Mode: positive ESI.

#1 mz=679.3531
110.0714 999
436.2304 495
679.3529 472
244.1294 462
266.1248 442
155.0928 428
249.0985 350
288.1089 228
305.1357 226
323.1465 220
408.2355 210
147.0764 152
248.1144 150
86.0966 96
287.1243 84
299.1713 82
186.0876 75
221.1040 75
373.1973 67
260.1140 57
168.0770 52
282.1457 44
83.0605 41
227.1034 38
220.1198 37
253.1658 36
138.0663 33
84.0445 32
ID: C29H47N10O9+; most likely C29H46N10O9 as [M+H]+. No structure assigned. Class: Polypeptides. Retention time: 0.8 min.
Ranked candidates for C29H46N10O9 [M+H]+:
  CC(C)CC(NC(=O)CNC(=O)C(CCC(N)=O)NC(=O)C(N)Cc1cnc[nH]1)C(=O)N1CCCC1C(=O)NC(CCC(N)=O)C(=O)O: 0.42
  CCC(C)C(NC(=O)CNC(=O)C(CCC(N)=O)NC(=O)C(N)Cc1cnc[nH]1)C(=O)N1CCCC1C(=O)NC(CCC(N)=O)C(=O)O (in silico): 0.05
  something else: 0.53
Peak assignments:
  679.3529 C29H47N10O9+ (precursor)
  323.1465 C13H19N6O4+
  266.1248 C11H16N5O3+
  249.0985 C11H13N4O3+
  248.1144 C11H14N5O2+
  244.1294 C10H18N3O4+
  221.1040 C10H13N4O2+
  186.0876 C7H12N3O3+
  168.0770 C7H10N3O2+
  155.0928 C6H11N4O+
  147.0764 C5H11N2O3+
  110.0714 C5H8N3+
  86.0966 C5H12N+
  83.0605 C4H7N2+

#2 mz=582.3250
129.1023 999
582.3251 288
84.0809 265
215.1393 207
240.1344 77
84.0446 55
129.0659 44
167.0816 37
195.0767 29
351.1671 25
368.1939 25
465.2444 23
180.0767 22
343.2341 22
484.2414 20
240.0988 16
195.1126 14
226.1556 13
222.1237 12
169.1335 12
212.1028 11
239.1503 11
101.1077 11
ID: The ion is C26H44N7O8+. Retention time: 0.8 min.
Peak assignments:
  582.3251 C26H44N7O8+ (precursor)
  240.1344 C11H18N3O3+
  215.1393 C10H19N2O3+
  129.1023 C6H13N2O+
  129.0659 C5H9N2O2+
  84.0809 C5H10N+
  84.0446 C4H6NO+

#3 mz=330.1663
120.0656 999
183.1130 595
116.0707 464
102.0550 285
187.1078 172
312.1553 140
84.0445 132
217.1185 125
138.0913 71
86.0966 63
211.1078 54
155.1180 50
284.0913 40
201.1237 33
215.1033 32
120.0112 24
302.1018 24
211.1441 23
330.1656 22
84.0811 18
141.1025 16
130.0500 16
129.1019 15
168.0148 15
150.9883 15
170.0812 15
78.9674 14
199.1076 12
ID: C14H24N3O6+; most likely C14H23N3O6 as [M+H]+. No structure assigned. Retention time: 0.8 min.
Peak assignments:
  330.1656 C14H24N3O6+ (precursor)
  312.1553 C14H22N3O5+
  217.1185 C9H17N2O4+
  211.1078 C10H15N2O3+
  187.1078 C8H15N2O3+
  183.1130 C9H15N2O2+
  155.1180 C8H15N2O+
  138.0913 C8H12NO+
  120.0656 C4H10NO3+
  116.0707 C5H10NO2+
  102.0550 C4H8NO2+
  86.0966 C5H12N+
  84.0445 C4H6NO+

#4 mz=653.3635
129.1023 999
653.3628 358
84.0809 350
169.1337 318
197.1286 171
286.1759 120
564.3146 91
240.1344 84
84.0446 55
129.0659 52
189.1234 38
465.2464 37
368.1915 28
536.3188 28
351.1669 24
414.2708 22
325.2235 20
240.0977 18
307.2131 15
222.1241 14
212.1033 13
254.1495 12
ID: C29H49N8O9+; most likely C29H48N8O9 as [M+H]+. No structure assigned. Class: Polypeptides. Retention time: 0.9 min.
Ranked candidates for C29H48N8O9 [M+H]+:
  CC(NC(=O)C(NC(=O)C1CCCN1C(=O)C(CCCCN)NC(=O)C(CCC(N)=O)NC(=O)C1CCC(=O)N1)C(C)C)C(=O)O (in silico): 0.10
  something else: 0.90
Peak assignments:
  653.3628 C29H49N8O9+ (precursor)
  564.3146 C26H42N7O7+
  286.1759 C13H24N3O4+
  240.1344 C11H18N3O3+
  197.1286 C10H17N2O2+
  169.1337 C9H17N2O+
  129.1023 C6H13N2O+
  129.0659 C5H9N2O2+
  84.0809 C5H10N+
  84.0446 C4H6NO+

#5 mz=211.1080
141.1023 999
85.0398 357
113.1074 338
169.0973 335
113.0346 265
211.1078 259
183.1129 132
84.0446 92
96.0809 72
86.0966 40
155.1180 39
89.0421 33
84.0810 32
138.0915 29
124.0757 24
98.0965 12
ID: The ion is C10H15N2O3+. Class: Carboxylic acids and derivatives. Retention time: 0.9 min.
Peak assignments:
  211.1078 C10H15N2O3+ (precursor)
  183.1129 C9H15N2O2+
  169.0973 C8H13N2O2+
  141.1023 C7H13N2O+
  113.1074 C6H13N2+
  113.0346 C4H5N2O2+
  96.0809 C6H10N+
  86.0966 C5H12N+
  85.0398 C3H5N2O+
  84.0446 C4H6NO+

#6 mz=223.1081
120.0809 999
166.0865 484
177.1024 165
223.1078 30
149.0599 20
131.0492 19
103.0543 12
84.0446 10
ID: Neutral formula C11H14N2O3 ([M+H]+); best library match Glycyl-L-phenylalanine, SMILES NCC(=O)NC(Cc1ccccc1)C(=O)O. Belongs to Carboxylic acids and derivatives. Retention time: 0.9 min.
Peak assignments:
  223.1078 C11H15N2O3+ (precursor)
  177.1024 C10H13N2O+
  166.0865 C9H12NO2+ (*NC(Cc1ccccc1)C(=O)O)
  149.0599 C9H9O2+ (*C(Cc1ccccc1)C(=O)O)
  131.0492 C9H7O+
  120.0809 C8H10N+ phenylalanine immonium
  103.0543 C8H7+

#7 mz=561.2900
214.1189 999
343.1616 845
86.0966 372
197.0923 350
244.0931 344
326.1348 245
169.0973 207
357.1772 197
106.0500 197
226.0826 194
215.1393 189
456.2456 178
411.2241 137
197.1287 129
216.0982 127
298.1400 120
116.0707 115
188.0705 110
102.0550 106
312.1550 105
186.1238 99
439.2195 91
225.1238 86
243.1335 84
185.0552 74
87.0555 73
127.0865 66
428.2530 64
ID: C23H41N6O10+; most likely C23H40N6O10 as [M+H]+. No structure assigned. Class: Carboxylic acids and derivatives. Retention time: 0.9 min.
Ranked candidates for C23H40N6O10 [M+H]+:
  CCC(C)C(NC(=O)C(CCC(=O)O)NC(=O)C(CC(N)=O)NC(=O)C(N)C(C)C)C(=O)NC(CO)C(=O)O (in silico): 0.15
  something else: 0.85
Peak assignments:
  456.2456 C20H34N5O7+
  439.2195 C20H31N4O7+
  343.1616 C14H23N4O6+
  326.1348 C14H20N3O6+
  312.1550 C14H22N3O5+
  298.1400 C13H20N3O5+
  244.0931 C9H14N3O5+
  243.1335 C11H19N2O4+
  226.0826 C9H12N3O4+
  225.1238 C11H17N2O3+
  216.0982 C8H14N3O4+
  215.1393 C10H19N2O3+
  214.1189 C9H16N3O3+
  197.1287 C10H17N2O2+
  197.0923 C9H13N2O3+
  188.0705 C11H10NO2+
  186.1238 C8H16N3O2+
  185.0552 C7H9N2O4+
  169.0973 C8H13N2O2+
  127.0865 C6H11N2O+
  116.0707 C5H10NO2+
  106.0500 C3H8NO3+
  102.0550 C4H8NO2+
  87.0555 C3H7N2O+
  86.0966 C5H12N+

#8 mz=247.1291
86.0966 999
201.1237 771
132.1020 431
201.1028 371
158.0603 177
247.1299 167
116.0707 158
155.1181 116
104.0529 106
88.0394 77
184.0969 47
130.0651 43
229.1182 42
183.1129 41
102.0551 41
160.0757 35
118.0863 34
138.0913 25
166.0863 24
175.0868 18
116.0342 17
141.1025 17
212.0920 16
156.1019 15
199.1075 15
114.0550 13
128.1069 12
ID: C10H19N2O5+; most likely C10H18N2O5 as [M+H]+. No structure assigned. Retention time: 0.9 min.
Ranked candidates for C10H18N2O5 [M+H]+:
  beta-Aspartylleucine, CC(C)CC(NC(=O)CC(N)C(=O)O)C(=O)O: 0.43
  Asp-Ile, CCC(C)C(NC(=O)C(N)CC(=O)O)C(=O)O: 0.03
  something else: 0.54
Peak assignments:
  247.1299 C10H19N2O5+ (precursor)
  229.1182 C10H17N2O4+
  201.1237 C9H17N2O3+
  184.0969 C9H14NO3+
  183.1129 C9H15N2O2+
  158.0603 C10H8NO+
  155.1181 C8H15N2O+
  132.1020 C6H14NO2+
  130.0651 C9H8N+
  116.0707 C5H10NO2+
  102.0551 C4H8NO2+
  88.0394 C3H6NO2+
  86.0966 C5H12N+

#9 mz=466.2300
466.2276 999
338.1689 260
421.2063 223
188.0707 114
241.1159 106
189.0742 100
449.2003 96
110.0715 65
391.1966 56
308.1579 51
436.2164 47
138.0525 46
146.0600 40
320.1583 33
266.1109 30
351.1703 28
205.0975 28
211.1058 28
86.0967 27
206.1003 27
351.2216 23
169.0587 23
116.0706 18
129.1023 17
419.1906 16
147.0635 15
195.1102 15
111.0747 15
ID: C19H33N5NaO7+; most likely C19H33N5O7 as [M+Na]+. No structure assigned. Retention time: 1.0 min.
Peak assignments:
  466.2276 C19H33N5NaO7+ (precursor)
  449.2003 C19H30N4NaO7+
  436.2164 C18H31N5NaO6+
  421.2063 C18H30N4NaO6+
  419.1906 C18H28N4NaO6+
  391.1966 C17H28N4NaO5+
  338.1689 C14H25N3NaO5+
  320.1583 C14H23N3NaO4+
  308.1579 C13H23N3NaO4+
  266.1109 C10H17N3NaO4+
  241.1159 C9H18N2NaO4+
  211.1058 C8H16N2NaO3+
  205.0975 C11H13N2O2+
  195.1102 C8H16N2NaO2+
  188.0707 C11H10NO2+
  169.0587 C5H10N2NaO3+
  146.0600 C9H8NO+
  138.0525 C5H9NNaO2+
  129.1023 C6H13N2O+
  116.0706 C5H10NO2+
  110.0715 C5H8N3+
  86.0967 C5H12N+

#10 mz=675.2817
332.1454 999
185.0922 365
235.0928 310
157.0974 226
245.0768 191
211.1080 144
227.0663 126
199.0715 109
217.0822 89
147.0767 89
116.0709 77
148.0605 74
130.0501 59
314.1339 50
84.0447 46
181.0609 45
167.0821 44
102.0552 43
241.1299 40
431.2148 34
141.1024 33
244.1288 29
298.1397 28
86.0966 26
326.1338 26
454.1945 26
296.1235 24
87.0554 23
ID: C27H43N6O14+; most likely C27H42N6O14 as [M+H]+. No structure assigned. Class: Polypeptides. Retention time: 1.0 min.
Peak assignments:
  332.1454 C13H22N3O7+
  245.0768 C9H13N2O6+
  241.1299 C10H17N4O3+
  235.0928 C8H15N2O6+
  227.0663 C9H11N2O5+
  217.0822 C8H13N2O5+
  211.1080 C10H15N2O3+
  199.0715 C8H11N2O4+
  185.0922 C8H13N2O3+
  181.0609 C8H9N2O3+
  167.0821 C8H11N2O2+
  157.0974 C7H13N2O2+
  148.0605 C5H10NO4+
  147.0767 C5H11N2O3+
  130.0501 C5H8NO3+
  116.0709 C5H10NO2+
  102.0552 C4H8NO2+
  84.0447 C4H6NO+

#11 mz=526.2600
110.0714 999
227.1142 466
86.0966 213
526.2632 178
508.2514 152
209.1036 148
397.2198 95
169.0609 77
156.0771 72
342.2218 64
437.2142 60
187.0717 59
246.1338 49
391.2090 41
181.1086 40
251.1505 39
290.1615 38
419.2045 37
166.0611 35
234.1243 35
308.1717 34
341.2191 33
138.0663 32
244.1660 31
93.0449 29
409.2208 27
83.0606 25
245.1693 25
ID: C22H36N7O8+; most likely C22H35N7O8 as [M+H]+. No structure assigned. Class: Polypeptides. Retention time: 1.0 min.
Ranked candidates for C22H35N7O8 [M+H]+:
  CCC(C)C(NC(=O)CNC(=O)C(N)CCC(=O)O)C(=O)NC(Cc1cnc[nH]1)C(=O)NC(C)C(=O)O (in silico): 0.14
  CC(C)CC(NC(=O)CNC(=O)C(N)CCC(=O)O)C(=O)NC(Cc1cnc[nH]1)C(=O)NC(C)C(=O)O: 0.08
  something else: 0.78
Peak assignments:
  526.2632 C22H36N7O8+ (precursor)
  508.2514 C22H34N7O7+
  437.2142 C19H29N6O6+
  397.2198 C17H29N6O5+
  246.1338 C11H20NO5+
  227.1142 C9H15N4O3+
  209.1036 C9H13N4O2+
  187.0717 C7H11N2O4+
  181.1086 C8H13N4O+
  169.0609 C7H9N2O3+
  156.0771 C6H10N3O2+
  110.0714 C5H8N3+
  86.0966 C5H12N+

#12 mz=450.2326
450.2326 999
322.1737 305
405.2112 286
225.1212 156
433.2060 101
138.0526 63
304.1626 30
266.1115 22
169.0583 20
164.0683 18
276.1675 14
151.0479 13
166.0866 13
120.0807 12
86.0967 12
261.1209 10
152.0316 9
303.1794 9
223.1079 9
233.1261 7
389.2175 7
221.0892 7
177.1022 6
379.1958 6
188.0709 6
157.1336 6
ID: C19H33N5NaO6+; most likely C19H33N5O6 as [M+Na]+. No structure assigned. Class: Polypeptides. Retention time: 1.0 min.
Ranked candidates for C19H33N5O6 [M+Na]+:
  CC(C)CC(NC(=O)C(C)N)C(=O)N1CCCC1C(=O)NC(CCC(N)=O)C(=O)O (in silico): 0.14
  CCC(C)C(NC(=O)C(C)N)C(=O)N1CCCC1C(=O)NC(CCC(N)=O)C(=O)O (in silico): 0.05
  something else: 0.81
Peak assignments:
  450.2326 C19H33N5NaO6+ (precursor)
  433.2060 C19H30N4NaO6+
  405.2112 C18H30N4NaO5+
  322.1737 C14H25N3NaO4+
  266.1115 C10H17N3NaO4+
  225.1212 C9H18N2NaO3+
  169.0583 C5H10N2NaO3+
  166.0866 C9H12NO2+
  164.0683 C7H11NNaO2+
  151.0479 C5H8N2NaO2+
  138.0526 C5H9NNaO2+

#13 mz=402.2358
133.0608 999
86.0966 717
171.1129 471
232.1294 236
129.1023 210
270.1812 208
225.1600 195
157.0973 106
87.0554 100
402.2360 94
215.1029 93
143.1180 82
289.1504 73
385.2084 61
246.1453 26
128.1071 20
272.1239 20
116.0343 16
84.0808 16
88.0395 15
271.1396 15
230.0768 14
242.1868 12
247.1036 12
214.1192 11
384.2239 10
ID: C17H32N5O6+; most likely C17H31N5O6 as [M+H]+. No structure assigned. Class: Polypeptides. Retention time: 1.0 min.
Ranked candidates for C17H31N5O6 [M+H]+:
  CCC(C)C(N)C(=O)NCC(=O)NC(C(=O)NC(CC(N)=O)C(=O)O)C(C)C (in silico): 0.07
  CC(C)CC(N)C(=O)NCC(=O)NC(C(=O)NC(CC(N)=O)C(=O)O)C(C)C (in silico): 0.05
  something else: 0.88
Peak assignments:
  402.2360 C17H32N5O6+ (precursor)
  385.2084 C17H29N4O6+
  289.1504 C11H21N4O5+
  270.1812 C13H24N3O3+
  232.1294 C9H18N3O4+
  225.1600 C12H21N2O2+
  215.1029 C9H15N2O4+
  171.1129 C8H15N2O2+
  157.0973 C7H13N2O2+
  143.1180 C7H15N2O+
  133.0608 C4H9N2O3+
  129.1023 C6H13N2O+
  87.0554 C3H7N2O+
  86.0966 C5H12N+

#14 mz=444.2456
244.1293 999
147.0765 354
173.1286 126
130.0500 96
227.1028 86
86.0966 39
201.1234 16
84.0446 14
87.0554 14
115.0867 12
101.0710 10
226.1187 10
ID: C19H34N5O7+; most likely C19H33N5O7 as [M+H]+. No structure assigned. Retention time: 1.0 min.
Ranked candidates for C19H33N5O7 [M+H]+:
  CCC(C)C(NC(=O)C(N)CO)C(=O)N1CCCC1C(=O)NC(CCC(N)=O)C(=O)O (in silico): 0.13
  CC(C)CC(NC(=O)C(N)CO)C(=O)N1CCCC1C(=O)NC(CCC(N)=O)C(=O)O (in silico): 0.06
  something else: 0.81
Peak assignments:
  244.1293 C10H18N3O4+
  227.1028 C10H15N2O4+
  173.1286 C8H17N2O2+
  147.0765 C5H11N2O3+
  130.0500 C5H8NO3+

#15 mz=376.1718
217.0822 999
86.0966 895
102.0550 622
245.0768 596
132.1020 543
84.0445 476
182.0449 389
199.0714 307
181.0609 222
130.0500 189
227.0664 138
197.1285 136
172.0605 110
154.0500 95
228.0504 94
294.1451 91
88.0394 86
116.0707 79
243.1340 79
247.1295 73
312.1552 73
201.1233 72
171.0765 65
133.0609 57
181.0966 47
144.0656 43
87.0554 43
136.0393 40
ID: C15H26N3O8+; most likely C15H25N3O8 as [M+H]+. No structure assigned. Class: Polypeptides. Retention time: 1.0 min.
Peak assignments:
  312.1552 C14H22N3O5+
  294.1451 C14H20N3O4+
  247.1295 C10H19N2O5+
  245.0768 C9H13N2O6+
  243.1340 C11H19N2O4+
  228.0504 C9H10NO6+
  227.0664 C9H11N2O5+
  217.0822 C8H13N2O5+
  201.1233 C9H17N2O3+
  199.0714 C8H11N2O4+
  197.1285 C10H17N2O2+
  182.0449 C8H8NO4+
  181.0966 C9H13N2O2+
  181.0609 C8H9N2O3+
  172.0605 C7H10NO4+
  171.0765 C7H11N2O3+
  154.0500 C7H8NO3+
  144.0656 C6H10NO3+
  136.0393 C7H6NO2+
  133.0609 C4H9N2O3+
  132.1020 C6H14NO2+
  130.0500 C5H8NO3+
  116.0707 C5H10NO2+
  102.0550 C4H8NO2+
  88.0394 C3H6NO2+
  87.0554 C3H7N2O+
  86.0966 C5H12N+
  84.0445 C4H6NO+

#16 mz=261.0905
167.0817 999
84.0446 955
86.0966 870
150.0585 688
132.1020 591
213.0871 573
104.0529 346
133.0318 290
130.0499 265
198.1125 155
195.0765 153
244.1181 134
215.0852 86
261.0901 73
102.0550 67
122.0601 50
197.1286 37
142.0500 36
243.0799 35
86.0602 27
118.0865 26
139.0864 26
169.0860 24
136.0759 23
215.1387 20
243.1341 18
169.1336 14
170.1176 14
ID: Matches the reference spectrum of PyroGlu-Met. Formula C10H16N2O4S, ion [M+H]+, structure CSCCC(NC(=O)C1CCC(=O)N1)C(=O)O. (Organic acids and derivatives > Carboxylic acids and derivatives). Retention time: 1.1 min.
Peak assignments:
  261.0901 C10H17N2O4S+ (precursor)
  243.0799 C10H15N2O3S+
  215.0852 C9H15N2O2S+
  213.0871 C9H13N2O4+
  198.1125 C10H16NO3+
  195.0765 C9H11N2O3+
  169.1336 C9H17N2O+
  167.0817 C8H11N2O2+
  150.0585 C5H12NO2S+ (*NC(CCSC)C(=O)O)
  139.0864 C7H11N2O+
  133.0318 C5H9O2S+ (*C(CCSC)C(=O)O)
  132.1020 C6H14NO2+
  130.0499 C5H8NO3+
  122.0601 C7H8NO+
  118.0865 C5H12NO2+
  104.0529 C4H10NS+
  102.0550 C4H8NO2+
  86.0966 C5H12N+
  84.0446 C4H6NO+ (*C1CCC(=O)N1)

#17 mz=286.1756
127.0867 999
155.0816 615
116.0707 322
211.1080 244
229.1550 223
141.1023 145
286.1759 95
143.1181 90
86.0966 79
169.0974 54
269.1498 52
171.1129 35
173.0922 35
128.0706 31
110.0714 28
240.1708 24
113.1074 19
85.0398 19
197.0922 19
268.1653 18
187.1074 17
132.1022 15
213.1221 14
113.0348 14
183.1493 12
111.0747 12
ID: C13H24N3O4+; most likely C13H23N3O4 as [M+H]+. No structure assigned. Class: Polypeptides. Retention time: 1.1 min.
Ranked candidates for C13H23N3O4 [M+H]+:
  Gly-Pro-Ile, CCC(C)C(NC(=O)C1CCCN1C(=O)CN)C(=O)O: 0.20
  Gly-Pro-Leu, CC(C)CC(NC(=O)C1CCCN1C(=O)CN)C(=O)O: 0.17
  something else: 0.63
Peak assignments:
  286.1759 C13H24N3O4+ (precursor)
  269.1498 C13H21N2O4+
  229.1550 C11H21N2O3+
  211.1080 C10H15N2O3+
  169.0974 C8H13N2O2+
  155.0816 C7H11N2O2+
  143.1181 C7H15N2O+
  141.1023 C7H13N2O+
  127.0867 C6H11N2O+
  116.0707 C5H10NO2+
  86.0966 C5H12N+

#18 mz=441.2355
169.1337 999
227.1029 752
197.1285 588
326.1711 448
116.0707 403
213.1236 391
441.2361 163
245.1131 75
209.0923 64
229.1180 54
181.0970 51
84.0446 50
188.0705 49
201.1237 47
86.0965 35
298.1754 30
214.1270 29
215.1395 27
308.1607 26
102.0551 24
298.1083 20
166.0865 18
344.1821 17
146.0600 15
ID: C20H33N4O7+; most likely C20H32N4O7 as [M+H]+. No structure assigned. Class: Polypeptides. Retention time: 1.1 min.
Ranked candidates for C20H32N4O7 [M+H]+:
  CC(C)C(NC(=O)C1CCCN1)C(=O)NC(CCC(=O)O)C(=O)N1CCCC1C(=O)O (in silico): 0.22
  something else: 0.78
Peak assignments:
  441.2361 C20H33N4O7+ (precursor)
  326.1711 C15H24N3O5+
  245.1131 C10H17N2O5+
  229.1180 C10H17N2O4+
  227.1029 C10H15N2O4+
  213.1236 C10H17N2O3+
  209.0923 C10H13N2O3+
  201.1237 C9H17N2O3+
  197.1285 C10H17N2O2+
  188.0705 C11H10NO2+
  181.0970 C9H13N2O2+
  169.1337 C9H17N2O+
  116.0707 C5H10NO2+
  84.0446 C4H6NO+

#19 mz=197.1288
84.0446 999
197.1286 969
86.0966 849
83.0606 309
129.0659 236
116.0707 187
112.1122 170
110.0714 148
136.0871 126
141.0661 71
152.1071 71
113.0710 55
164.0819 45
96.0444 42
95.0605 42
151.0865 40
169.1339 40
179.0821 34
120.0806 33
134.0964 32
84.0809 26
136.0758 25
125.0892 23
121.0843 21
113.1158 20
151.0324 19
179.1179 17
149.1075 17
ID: The ion is C10H17N2O2+. Class: Carboxylic acids and derivatives. Retention time: 1.2 min.
Peak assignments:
  197.1286 C10H17N2O2+ (precursor)
  152.1071 C9H14NO+
  151.0865 C8H11N2O+
  141.0661 C6H9N2O2+
  129.0659 C5H9N2O2+
  116.0707 C5H10NO2+
  113.0710 C5H9N2O+
  112.1122 C7H14N+
  96.0444 C5H6NO+
  95.0605 C5H7N2+
  86.0966 C5H12N+
  84.0446 C4H6NO+
  83.0606 C4H7N2+

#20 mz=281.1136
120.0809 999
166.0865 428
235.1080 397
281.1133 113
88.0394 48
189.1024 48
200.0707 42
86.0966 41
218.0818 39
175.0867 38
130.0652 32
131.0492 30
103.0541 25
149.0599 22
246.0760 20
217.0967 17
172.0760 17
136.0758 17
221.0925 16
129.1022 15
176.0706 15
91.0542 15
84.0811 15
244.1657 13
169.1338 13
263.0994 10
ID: Neutral formula C13H16N2O5 ([M+H]+); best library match Asp-Phe, SMILES c1(CC(N=C(O)C(N)CC(=O)O)C(=O)O)ccccc1. Stereochemistry is not determined. Class: Organic acids and derivatives / Carboxylic acids and derivatives. Retention time: 1.2 min.
Peak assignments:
  281.1133 C13H17N2O5+ (precursor)
  246.0760 C13H12NO4+
  235.1080 C12H15N2O3+
  221.0925 C11H13N2O3+ (*C(N)C(O)=NC(Cc1ccccc1)C(=O)O)
  217.0967 C12H13N2O2+
  200.0707 C12H10NO2+
  175.0867 C10H11N2O+
  172.0760 C11H10NO+
  166.0865 C9H12NO2+
  149.0599 C9H9O2+ (*C(Cc1ccccc1)C(=O)O)
  131.0492 C9H7O+
  130.0652 C9H8N+
  120.0809 C8H10N+ phenylalanine immonium
  103.0541 C8H7+
  91.0542 C7H7+ benzyl/tropylium
  88.0394 C3H6NO2+

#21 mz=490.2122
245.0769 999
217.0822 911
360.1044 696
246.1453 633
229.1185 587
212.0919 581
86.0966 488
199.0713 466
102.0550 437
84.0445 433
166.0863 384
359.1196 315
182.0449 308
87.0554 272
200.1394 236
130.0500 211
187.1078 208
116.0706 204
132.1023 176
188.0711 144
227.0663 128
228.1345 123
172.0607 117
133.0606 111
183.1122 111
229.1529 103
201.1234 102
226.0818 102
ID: C19H32N5O10+; most likely C19H31N5O10 as [M+H]+. No structure assigned. Class: Polypeptides. Retention time: 1.2 min.
Peak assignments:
  360.1044 C13H18N3O9+
  359.1196 C13H19N4O8+
  246.1453 C10H20N3O4+
  245.0769 C9H13N2O6+
  229.1185 C10H17N2O4+
  228.1345 C10H18N3O3+
  227.0663 C9H11N2O5+
  226.0818 C9H12N3O4+
  217.0822 C8H13N2O5+
  212.0919 C10H14NO4+
  201.1234 C9H17N2O3+
  200.1394 C9H18N3O2+
  199.0713 C8H11N2O4+
  188.0711 C11H10NO2+
  187.1078 C8H15N2O3+
  183.1122 C9H15N2O2+
  182.0449 C8H8NO4+
  172.0607 C7H10NO4+
  166.0863 C9H12NO2+
  133.0606 C4H9N2O3+
  132.1023 C6H14NO2+
  130.0500 C5H8NO3+
  116.0706 C5H10NO2+
  102.0550 C4H8NO2+
  87.0554 C3H7N2O+
  86.0966 C5H12N+
  84.0445 C4H6NO+

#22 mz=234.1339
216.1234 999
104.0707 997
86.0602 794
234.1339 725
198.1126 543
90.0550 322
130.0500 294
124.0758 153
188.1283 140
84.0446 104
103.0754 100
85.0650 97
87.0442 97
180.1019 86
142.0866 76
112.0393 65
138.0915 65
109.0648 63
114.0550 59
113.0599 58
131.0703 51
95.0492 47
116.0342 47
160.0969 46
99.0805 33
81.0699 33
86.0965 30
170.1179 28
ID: Tentative: Hopantenic acid (C10H19NO5, [M+H]+), CC(C)(CO)C(O)C(=O)NCCCC(=O)O, or a close isomer. (Organic acids and derivatives / Carboxylic acids and derivatives). Retention time: 1.2 min.
Peak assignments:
  234.1339 C10H20NO5+ (precursor)
  216.1234 C10H18NO4+
  198.1126 C10H16NO3+
  180.1019 C10H14NO2+
  131.0703 C6H11O3+
  130.0500 C5H8NO3+
  113.0599 C6H9O2+
  112.0393 C5H6NO2+
  104.0707 C4H10NO2+
  103.0754 C5H11O2+
  95.0492 C6H7O+
  87.0442 C4H7O2+
  86.0602 C4H8NO+
  85.0650 C5H9O+
  84.0446 C4H6NO+

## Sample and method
Species: Bacillus cereus
Mass spectrometer: Q Exactive
Preparation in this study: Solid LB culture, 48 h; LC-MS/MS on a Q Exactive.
This injection: genotype: eps mutant; medium: LB agar; strain: AH187; time: 48 h
Title: Baccereus
Tags: Bacillus cereus mutants
